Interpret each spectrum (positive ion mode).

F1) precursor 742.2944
high (>40%): 205.0857 [C12H13O3+]. mid (10-40%): 103.0393 [C4H7O3+], 127.0392 [C6H7O3+], 145.0494 [C6H9O4+], 163.0600 [C6H11O5+], 167.0695, 173.0597 [C11H9O2+], 217.0862 [C13H13O3+], 235.0963 [C13H15O4+], 265.1079 [C14H17O5+]. low (<10%): 85.0289 [C4H5O2+], 247.0963 [C14H15O4+], 383.1484 [C22H23O6+], 401.1593 [C22H25O7+].
Best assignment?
Ion C34H48NO17+, likely [M+NH4]+ of C34H44O17; structure open. Class: Lignan glycosides. Confidence 0.99. Retention time: 302 s.
Chance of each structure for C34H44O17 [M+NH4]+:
  COc1cc(C2OCC3C(c4cc(OC)c(OC5OC(COC(=O)CC(C)(O)CC(=O)O)C(O)C(O)C5O)c(OC)c4)OCC23)cc(OC)c1O: 0.49
  none of these: 0.51

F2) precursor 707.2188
high (>40%): 177.0546 [C10H9O3+], 207.0652 [C11H11O4+]. mid (10-40%): 127.0391 [C6H7O3+], 339.1077 [C16H19O8+]. low (<10%): 77.1118, 99.0444 [C5H7O2+], 109.0286, 145.0495 [C6H9O4+], 175.0389 [C10H7O3+], 195.0650 [C10H11O4+], 351.1058, 390.4002, 580.7083, 582.0629.
Best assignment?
Composition C33H39O17+; not identified further. Confidence 0.98. Retention time: 280 s.
Chance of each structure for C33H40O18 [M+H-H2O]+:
  2-Feruloyl-1-sinapoylgentiobiose, COc1cc(C=CC(=O)OC2C(OC(=O)C=Cc3cc(OC)c(O)c(OC)c3)OC(COC3OC(CO)C(O)C(O)C3O)C(O)C2O)ccc1O: 0.08
  COc1cc(C=CC(=O)OC2C(O)C(CO)OC(OC3(CO)OC(COC(=O)C=Cc4cc(OC)c(O)c(OC)c4)C(O)C3O)C2O)ccc1O: 0.06
  COc1cc(C=CC(=O)OCC2OC(CO)(OC3OC(CO)C(O)C(OC(=O)C=Cc4cc(OC)c(O)c(OC)c4)C3O)C(O)C2O)ccc1O: 0.05
  Arillanin A, COc1cc(C=CC(=O)OC2C(O)C(CO)OC2(CO)OC2OC(COC(=O)C=Cc3cc(OC)c(O)c(OC)c3)C(O)C(O)C2O)ccc1O: 0.03
  none of these: 0.78

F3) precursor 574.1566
high (>40%): 206.0447 [C10H8NO4+], 207.0652 [C11H11O4+]. mid (10-40%): 175.0388 [C10H7O3+]. low (<10%): 81.0343, 82.8687, 274.1139, 336.1996, 351.1071 [C17H19O8+], 356.8244, 357.1974, 368.0960, 369.1150, 378.3604, 558.3751.
Best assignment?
Ion C27H28NO13+, likely [M+H]+ of C27H27NO13; structure open. Class: Organooxygen compounds. Confidence 0.97. Retention time: 287 s.

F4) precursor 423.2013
high (>40%): 97.0289 [C5H5O2+], 109.0287 [C6H5O2+], 109.1015 [C8H13+], 127.0390 [C6H7O3+], 135.1169 [C10H15+], 175.1478 [C13H19+], 193.1588 [C13H21O+]. mid (10-40%): 119.0857 [C9H11+], 211.1692 [C13H23O2+], 213.0395 [C9H9O6+]. low (<10%): 95.0860 [C7H11+], 133.1011 [C10H13+], 137.0963 [C9H13O+], 151.1478 [C11H19+].
Identity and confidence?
Composition C22H31O8+; not identified further. Confidence 0.99. Retention time: 332 s.

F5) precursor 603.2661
high (>40%): 109.0287 [C6H5O2+], 109.1016 [C8H13+], 127.0391 [C6H7O3+], 135.1170 [C10H15+], 175.1482 [C13H19+], 193.1589 [C13H21O+], 211.1692 [C13H23O2+]. mid (10-40%): 85.0290 [C4H5O2+], 97.0290 [C5H5O2+], 105.0186 [C3H5O4+], 119.0859 [C9H11+], 145.0496 [C6H9O4+], 213.0391 [C9H9O6+], 231.0494 [C9H11O7+].
What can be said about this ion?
Composition C28H43O14+; not identified further. Confidence 0.95. Retention time: 301 s.

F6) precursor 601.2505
high (>40%): 209.1535 [C13H21O2+]. mid (10-40%): 109.0284 [C6H5O2+], 127.0389 [C6H7O3+], 137.0961 [C9H13O+], 191.1423, 231.0499 [C9H11O7+]. low (<10%): 85.0288 [C4H5O2+], 145.0495 [C6H9O4+], 151.1120 [C10H15O+], 165.1277 [C11H17O+], 273.0609 [C11H13O8+], 336.2525, 336.2899, 375.0911 [C15H19O11+].
Best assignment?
Ion C28H41O14+, likely [M+H]+ of C28H40O14; structure open. Confidence 0.91. Retention time: 325 s.
Chance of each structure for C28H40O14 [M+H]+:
  CC1=CC(=O)CC(C)(C)C1C=CC(C)OC1OC(COC(=O)CC(=O)O)C(O)C(OC(=O)CC(C)(O)CC(=O)O)C1O (in silico): 0.11
  none of these: 0.89

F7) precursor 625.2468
high (>40%): 581.2567 [C27H42NaO12+ (loss of CO2)], 625.2462 [precursor]. mid (10-40%): 519.2563 [C26H40NaO9+]. low (<10%): 185.0420 [C6H10NaO5+], 233.1513, 261.1464, 371.0937, 419.2038 [C21H32NaO7+], 437.2143 [C21H34NaO8+], 479.2258, 481.2036, 521.2369, 539.2463 [C25H40NaO11+ (loss of C3H2O3)], 563.2460 [C27H40NaO11+ (loss of CH2O3)].
Which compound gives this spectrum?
Ion C28H42NaO14+, likely [M+Na]+ of C28H42O14; structure open. Confidence 0.98. Retention time: 331 s.

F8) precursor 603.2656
high (>40%): 109.0287 [C6H5O2+], 127.0390 [C6H7O3+], 135.1168 [C10H15+], 175.1481 [C13H19+], 193.1586 [C13H21O+], 211.1691 [C13H23O2+]. mid (10-40%): 85.0289 [C4H5O2+], 97.0288 [C5H5O2+], 105.0185 [C3H5O4+], 109.1014 [C8H13+], 119.0857 [C9H11+], 145.0495 [C6H9O4+], 213.0392 [C9H9O6+], 231.0497 [C9H11O7+].
What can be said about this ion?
Composition C28H43O14+; not identified further. Confidence 0.95. Retention time: 331 s.

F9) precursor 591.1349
high (>40%): 177.0546 [C10H9O3+]. mid (10-40%): 121.0286 [C7H5O2+], 145.0281 [C9H5O2+]. low (<10%): 65.0665, 75.0441, 75.9149, 82.8679, 149.0599, 336.1528, 336.1873, 414.8135, 469.3299, 557.2859, 566.2468.
What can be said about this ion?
Tentative composition C27H27O15+. Confidence 0.65. Retention time: 356 s.

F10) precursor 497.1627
high (>40%): 335.0940 [C11H20NaO10+], 497.1619 [precursor]. mid (10-40%): 131.0493 [C9H7O+], 333.0789 [C11H18NaO10+]. low (<10%): 82.8668, 100.9819, 125.9009, 163.0750 [C10H11O2+], 181.9691, 185.0576 [C10H10NaO2+], 336.2455, 336.2788, 402.4810.
Best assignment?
Ion C21H30NaO12+, likely [M+Na]+ of C21H30O12; structure open. Class: Fatty Acyls. Confidence 0.95. Retention time: 229 s.
Chance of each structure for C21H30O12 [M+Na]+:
  COc1cc(C=CCOC2OC(COC3OCC(O)(CO)C3O)C(O)C(O)C2O)ccc1O: 0.14
  none of these: 0.86

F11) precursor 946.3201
high (>40%): 177.0545 [C10H9O3+], 207.0651 [C11H11O4+], 339.1072 [C16H19O8+]. mid (10-40%): 127.0392 [C6H7O3+], 369.1180 [C17H21O9+], 707.2233 [C26H43O22+]. low (<10%): 103.9426, 109.0290 [C6H5O2+], 175.0383 [C10H7O3+], 321.0968 [C16H17O7+], 351.1064 [C17H19O8+], 375.9648, 555.2169, 671.0595.
Which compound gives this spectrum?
Ion C41H56NO24+, likely [M+NH4]+ of C41H52O24; structure open. Confidence 0.94. Retention time: 280 s.

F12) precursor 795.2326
high (>40%): 409.1104 [C17H22NaO10+]. mid (10-40%): 185.0419 [C6H10NaO5+], 247.0574 [C11H12NaO5+]. low (<10%): 147.8792, 272.0812, 294.8532, 441.3421, 548.9066, 657.8751, 691.8568.
What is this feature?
Composition C34H44NaO20+; not identified further. Confidence 0.97. Retention time: 234 s.

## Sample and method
Organism: Neoregelia carolinae
Acquired on: Orbitrap Fusion
Run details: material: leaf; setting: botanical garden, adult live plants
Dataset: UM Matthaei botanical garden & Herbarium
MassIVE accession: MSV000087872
